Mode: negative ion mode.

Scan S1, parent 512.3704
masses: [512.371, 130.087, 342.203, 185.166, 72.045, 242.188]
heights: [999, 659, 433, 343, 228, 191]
Ion C27H50N3O6-, likely [M-H]- of C27H51N3O6; structure open. Likely class: Carboxylic acids and derivatives. Confidence 0.98.
Peak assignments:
- 72.045 C3H6NO-
- 130.087 C6H12NO2-
- 185.166 C10H21N2O-
- 242.188 C12H24N3O2-
- 342.203 C16H28N3O5-
- 512.371 C27H50N3O6- precursor

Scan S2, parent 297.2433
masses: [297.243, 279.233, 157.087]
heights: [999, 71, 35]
Ion formula C18H33O3-; adduct and structure open. Likely class: Fatty Acyls. Confidence 1.00.
Peak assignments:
- 157.087 C8H13O3-
- 279.233 C18H31O2-
- 297.243 C18H33O3- precursor

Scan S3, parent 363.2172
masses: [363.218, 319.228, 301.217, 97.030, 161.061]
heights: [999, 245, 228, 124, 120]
Ion C21H31O5-, likely [M-H]- of C21H32O5; structure open. Confidence 0.96.
Candidates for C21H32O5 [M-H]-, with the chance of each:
- CC(=CCCC(C)CC(=O)O)CCC=C(C)CCCC1=CC(=O)OC1O (0.11)
- none of these (0.89)
Peak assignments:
- 97.030 C5H5O2-
- 161.061 C10H9O2-
- 301.217 C20H29O2-
- 319.228 C20H31O3-
- 363.218 C21H31O5- precursor

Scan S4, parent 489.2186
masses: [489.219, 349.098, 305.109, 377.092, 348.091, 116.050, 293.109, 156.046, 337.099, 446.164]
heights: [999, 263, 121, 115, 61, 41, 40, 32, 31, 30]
Ion C32H29N2O3-, likely [M-H]- of C32H30N2O3; structure open. Likely class: Prenol lipids. Confidence 0.99.
Candidates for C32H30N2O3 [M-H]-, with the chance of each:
- Terrequinone A, C=CC(C)(C)c1[nH]c2ccccc2c1C1=C(O)C(=O)C(c2c[nH]c3ccccc23)=C(CC=C(C)C)C1=O (0.19)
- C=CC(C)(C)c1[nH]c2ccccc2c1C1=C(CC=C(C)C)C(O)=C(c2c[nH]c3ccccc23)C(=O)C1=O (0.11)
- C=CC(C)(C)n1cc(C2=C(O)C(=O)C(c3c[nH]c4ccccc34)=C(CC=C(C)C)C2=O)c2ccccc21 (in silico) (0.07)
- none of these (0.63)
Peak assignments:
- 116.050 C8H6N-
- 156.046 C10H6NO-
- 293.109 C21H13N2-
- 305.109 C22H13N2-
- 337.099 C22H13N2O2-
- 348.091 C23H12N2O2-•
- 349.098 C23H13N2O2-
- 446.164 C29H22N2O3-•
- 489.219 C32H29N2O3- precursor

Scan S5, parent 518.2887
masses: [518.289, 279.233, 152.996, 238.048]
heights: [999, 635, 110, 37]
Ion C25H45NO8P-, likely [M-H]- of C25H46NO8P; structure open. Likely class: Glycerophospholipids. Confidence 0.97.
Candidates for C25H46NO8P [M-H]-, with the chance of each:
- CCCCCC=CCC=CCCCCCCCC(=O)OCC(O)COP(=O)(O)OCCNC(C)=O (0.42)
- CCCCCC=CCC=CCCCCCCCC(=O)OC(CO)COP(=O)(O)OCCNC(C)=O (in silico) (0.04)
- none of these (0.54)
Peak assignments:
- 152.996 C3H6O5P-
- 238.048 C7H13NO6P-
- 279.233 C18H31O2-
- 518.289 C25H45NO8P- precursor

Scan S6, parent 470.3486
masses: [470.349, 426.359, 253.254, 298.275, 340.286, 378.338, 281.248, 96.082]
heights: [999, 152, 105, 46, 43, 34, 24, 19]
Tentative composition C26H48NO6-. Confidence 0.68.
Peak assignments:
- 96.082 C6H10N-
- 253.254 C17H33O-
- 281.248 C18H33O2-
- 298.275 C18H36NO2-
- 340.286 C20H38NO3-
- 378.338 C24H44NO2-
- 426.359 C25H48NO4-
- 470.349 C26H48NO6- precursor

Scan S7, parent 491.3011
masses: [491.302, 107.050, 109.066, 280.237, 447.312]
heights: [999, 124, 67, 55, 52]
Ion formula C28H43O7-; adduct and structure open. Confidence 0.94.
Candidates, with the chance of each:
- Suberitenone D, CC(=O)OC1CC2(C)CC(O)(C3CC(=O)C(C)=CC3O)CCC2C2(C)CCCC(C)(C)C12 as [M+HCOO]- (0.08)
- CCCCCCCCCCCCCC(CC1CC(=O)CC2(CC3OC(=O)C=CC3O2)O1)OC(C)=O as [M-H]- (0.03)
- none of these (0.89)
Peak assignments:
- 107.050 C7H7O-
- 109.066 C7H9O-
- 447.312 C27H43O5-
- 491.302 C28H43O7- precursor

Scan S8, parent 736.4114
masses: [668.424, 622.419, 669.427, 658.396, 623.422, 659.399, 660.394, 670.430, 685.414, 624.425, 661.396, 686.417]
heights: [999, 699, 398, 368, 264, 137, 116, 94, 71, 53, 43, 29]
Ion formula C34H59N5NaO11-; adduct and structure open. Another ion of the same compound would help confirm this. Confidence 0.93.
Peak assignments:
- 622.419 C32H56N5O7-
- 660.394 C32H55N5NaO8-
- 668.424 C33H58N5O9-

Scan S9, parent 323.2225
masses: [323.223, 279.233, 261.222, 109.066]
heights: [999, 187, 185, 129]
Ion C19H31O4-, likely [M-H]- of C19H32O4; structure open. Confidence 0.99.
Peak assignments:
- 109.066 C7H9O-
- 261.222 C18H29O-
- 279.233 C18H31O2-
- 323.223 C19H31O4- precursor

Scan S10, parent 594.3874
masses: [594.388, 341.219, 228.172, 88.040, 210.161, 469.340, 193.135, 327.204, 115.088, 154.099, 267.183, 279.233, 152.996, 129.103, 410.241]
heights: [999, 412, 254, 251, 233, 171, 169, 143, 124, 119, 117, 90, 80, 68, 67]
Ion C30H52N5O7-, likely [M-H]- of C30H53N5O7; structure open. Likely class: Peptidomimetics. Confidence 0.96.
Candidates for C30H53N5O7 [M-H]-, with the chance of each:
- emericellamide D, CCCCCCC(C)C1CC(=O)NCC(=O)NC(C(C)C)C(=O)NC(CC(C)C)C(=O)NC(C)C(=O)NC(C)C(=O)O1 (0.07)
- CCCCCCCCC1CC(=O)NCC(=O)NC(C(C)C)C(=O)NC(CC(C)C)C(=O)NC(C)C(=O)NC(C)C(=O)O1 (in silico) (0.07)
- emericellamide C, CCCCCCCC1OC(=O)C(C)NC(=O)C(C)NC(=O)C(CC(C)C)NC(=O)C(C(C)C)NC(=O)CNC(=O)C1C (0.05)
- none of these (0.81)
Peak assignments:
- 88.040 C3H6NO2-
- 115.088 C5H11N2O-
- 129.103 C6H13N2O-
- 154.099 C7H12N3O-
- 193.135 C11H17N2O-
- 210.161 C11H20N3O-
- 228.172 C11H22N3O2-
- 267.183 C13H23N4O2-
- 279.233 C18H31O2-
- 327.204 C15H27N4O4-
- 341.219 C16H29N4O4-
- 410.241 C19H32N5O5-
- 469.340 C24H45N4O5-
- 594.388 C30H52N5O7- precursor

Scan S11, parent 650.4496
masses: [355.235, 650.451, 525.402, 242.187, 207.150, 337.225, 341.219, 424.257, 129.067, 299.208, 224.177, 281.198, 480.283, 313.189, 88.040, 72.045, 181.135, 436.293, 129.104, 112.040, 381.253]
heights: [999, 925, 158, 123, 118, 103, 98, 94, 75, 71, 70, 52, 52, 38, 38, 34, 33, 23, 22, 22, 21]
Ion C34H60N5O7-, likely [M-H]- of C34H61N5O7; structure open. Another ion of the same compound would help confirm this. Confidence 0.91.
Peak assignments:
- 129.067 C5H9N2O2-
- 207.150 C12H19N2O-
- 224.177 C12H22N3O-
- 242.187 C12H24N3O2-
- 299.208 C14H27N4O3-
- 337.225 C17H29N4O3-
- 341.219 C16H29N4O4-
- 355.235 C17H31N4O4-
- 424.257 C20H34N5O5-
- 480.283 C23H38N5O6-
- 525.402 C28H53N4O5-
- 650.451 C34H60N5O7- precursor

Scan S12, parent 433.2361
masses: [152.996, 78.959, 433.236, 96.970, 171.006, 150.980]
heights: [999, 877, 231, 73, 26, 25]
Ion C21H38O7P-, likely [M-H]- of C21H39O7P; structure open. Likely class: Glycerophospholipids. Confidence 1.00.
Peak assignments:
- 78.959 O3P-
- 96.970 H2O4P-
- 152.996 C3H6O5P-
- 433.236 C21H38O7P- precursor

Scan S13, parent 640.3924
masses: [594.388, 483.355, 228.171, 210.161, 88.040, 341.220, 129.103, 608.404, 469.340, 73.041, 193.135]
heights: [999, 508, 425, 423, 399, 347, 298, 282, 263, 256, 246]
Ion formula C31H54N5O9-; adduct and structure open. Likely class: Peptidomimetics. Confidence 1.00.
Peak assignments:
- 73.041 C2H5N2O-
- 88.040 C3H6NO2-
- 129.103 C6H13N2O-
- 193.135 C11H17N2O-
- 210.161 C11H20N3O-
- 228.171 C11H22N3O2-
- 341.220 C16H29N4O4-
- 469.340 C24H45N4O5-
- 483.355 C25H47N4O5-
- 594.388 C30H52N5O7-

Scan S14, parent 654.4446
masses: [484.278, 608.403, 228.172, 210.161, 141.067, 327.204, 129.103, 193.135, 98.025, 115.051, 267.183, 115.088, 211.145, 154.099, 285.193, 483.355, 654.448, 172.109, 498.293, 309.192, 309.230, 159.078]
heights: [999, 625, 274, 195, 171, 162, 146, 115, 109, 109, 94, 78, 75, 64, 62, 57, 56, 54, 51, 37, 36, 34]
Ion C33H60N5O8-, likely [M-H]- of C33H61N5O8; structure open. Likely class: Polypeptides. Confidence 0.95.
Peak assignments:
- 98.025 C4H4NO2-
- 115.051 C4H7N2O2-
- 115.088 C5H11N2O-
- 129.103 C6H13N2O-
- 141.067 C6H9N2O2-
- 154.099 C7H12N3O-
- 172.109 C7H14N3O2-
- 193.135 C11H17N2O-
- 210.161 C11H20N3O-
- 211.145 C11H19N2O2-
- 228.172 C11H22N3O2-
- 267.183 C13H23N4O2-
- 285.193 C13H25N4O3-
- 327.204 C15H27N4O4-
- 483.355 C25H47N4O5-
- 484.278 C22H38N5O7-
- 498.293 C23H40N5O7-
- 608.403 C31H54N5O7-
- 654.448 C33H60N5O8- precursor

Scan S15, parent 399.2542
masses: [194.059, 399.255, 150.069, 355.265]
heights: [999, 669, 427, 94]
Ion C25H35O4-, likely [M-H]- of C25H36O4; structure open. Likely class: Prenol lipids. Confidence 0.99.
Candidates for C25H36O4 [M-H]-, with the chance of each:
- CC(C)=CCCC(C)=CCCC(C)=CCC1(C)C(=O)C(C)=C(O)C(C(=O)O)=C1C (0.10)
- COc1cc(CCC(=O)O)ccc1OCC=C(C)CCC=C(C)CCC=C(C)C (0.05)
- none of these (0.85)
Peak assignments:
- 150.069 C9H10O2-•
- 194.059 C10H10O4-•
- 355.265 C24H35O2-
- 399.255 C25H35O4- precursor

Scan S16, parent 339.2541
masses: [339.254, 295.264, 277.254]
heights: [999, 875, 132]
Ion C20H35O4-, likely [M-H]- of C20H36O4; structure open. Confidence 0.99.
Peak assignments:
- 277.254 C19H33O-
- 295.264 C19H35O2-
- 339.254 C20H35O4- precursor

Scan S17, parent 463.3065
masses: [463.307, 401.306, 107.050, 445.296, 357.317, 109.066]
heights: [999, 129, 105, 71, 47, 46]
Ion formula C27H43O6-; adduct and structure open. Confidence 1.00.
Peak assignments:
- 107.050 C7H7O-
- 109.066 C7H9O-
- 357.317 C25H41O-
- 401.306 C26H41O3-
- 445.296 C27H41O5-
- 463.307 C27H43O6- precursor

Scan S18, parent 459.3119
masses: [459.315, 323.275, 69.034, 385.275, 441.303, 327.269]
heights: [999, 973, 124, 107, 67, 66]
No annotation.

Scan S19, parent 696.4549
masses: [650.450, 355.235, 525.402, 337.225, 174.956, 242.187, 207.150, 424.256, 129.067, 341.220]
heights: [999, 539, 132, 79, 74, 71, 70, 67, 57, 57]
Ion formula C35H62N5O9-; adduct and structure open. Confidence 0.99.
Peak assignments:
- 129.067 C5H9N2O2-
- 207.150 C12H19N2O-
- 242.187 C12H24N3O2-
- 337.225 C17H29N4O3-
- 341.220 C16H29N4O4-
- 355.235 C17H31N4O4-
- 650.450 C34H60N5O7-

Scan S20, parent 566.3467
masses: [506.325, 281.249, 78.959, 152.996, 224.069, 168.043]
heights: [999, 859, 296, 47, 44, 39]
Fragments are those of a lysophosphatidylcholine. Mass fits LPC 18:1, C26H52NO7P, as [M+HCOO]-. Double-bond position and branching are not determined.
Peak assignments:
- 78.959 O3P-
- 152.996 C3H6O5P-
- 224.069 C7H15NO5P-
- 281.249 C18H33O2-
- 506.325 C25H49NO7P-

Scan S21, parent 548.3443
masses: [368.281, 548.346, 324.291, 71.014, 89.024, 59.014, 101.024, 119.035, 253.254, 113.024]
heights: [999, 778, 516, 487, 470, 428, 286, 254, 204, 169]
Ion formula C27H50NO10-; adduct and structure open. Likely class: Fatty Acyls. Confidence 0.99.
Peak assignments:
- 59.014 C2H3O2-
- 71.014 C3H3O2-
- 89.024 C3H5O3-
- 101.024 C4H5O3-
- 113.024 C5H5O3-
- 119.035 C4H7O4-
- 253.254 C17H33O-
- 324.291 C20H38NO2-
- 368.281 C21H38NO4-
- 548.346 C27H50NO10- precursor

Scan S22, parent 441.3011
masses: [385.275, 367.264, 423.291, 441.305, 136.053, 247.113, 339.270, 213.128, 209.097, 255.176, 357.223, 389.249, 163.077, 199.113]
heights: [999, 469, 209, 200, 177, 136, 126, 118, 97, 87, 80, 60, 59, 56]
Ion formula C28H41O4-; adduct and structure open. Confidence 1.00.
Peak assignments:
- 136.053 C8H8O2-•
- 163.077 C10H11O2-
- 199.113 C14H15O-
- 209.097 C15H13O-
- 213.128 C15H17O-
- 255.176 C18H23O-
- 339.270 C24H35O-
- 357.223 C26H29O-
- 367.264 C25H35O2-
- 385.275 C25H37O3-
- 389.249 C27H33O2-
- 423.291 C28H39O3-
- 441.305 C28H41O4- precursor

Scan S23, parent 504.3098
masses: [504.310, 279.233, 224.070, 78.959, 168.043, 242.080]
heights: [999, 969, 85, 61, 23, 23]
Ion C25H47NO7P-, likely [M-H]- of C25H48NO7P; structure open. Likely class: Glycerophospholipids. Confidence 0.99.
Candidates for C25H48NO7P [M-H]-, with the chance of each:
- CCCCCC=CCC=CCCCCCCCC(=O)OCC(O)COP(=O)(O)OCCN(C)C (in silico) (0.13)
- CCCCCC=CCC=CCCCCCCCC(=O)OC(CO)COP(=O)(O)OCCN(C)C (0.13)
- none of these (0.74)
Peak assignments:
- 78.959 O3P-
- 224.070 C7H15NO5P-
- 279.233 C18H31O2-
- 504.310 C25H47NO7P- precursor

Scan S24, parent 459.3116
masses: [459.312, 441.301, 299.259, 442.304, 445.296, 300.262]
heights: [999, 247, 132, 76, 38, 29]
Ion formula C28H43O5-; adduct and structure open. Confidence 0.99.
Peak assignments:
- 299.259 C18H35O3-
- 441.301 C28H41O4-
- 445.296 C27H41O5-
- 459.312 C28H43O5- precursor

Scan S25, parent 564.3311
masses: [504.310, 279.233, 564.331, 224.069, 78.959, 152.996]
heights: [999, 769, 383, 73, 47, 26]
Level 3: LPC 18:2 | C26H50NO7P | [M+HCOO]-.
Peak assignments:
- 78.959 O3P-
- 224.069 C7H15NO5P-
- 279.233 C18H31O2-
- 504.310 C25H47NO7P-
- 564.331 C27H51NO9P- precursor
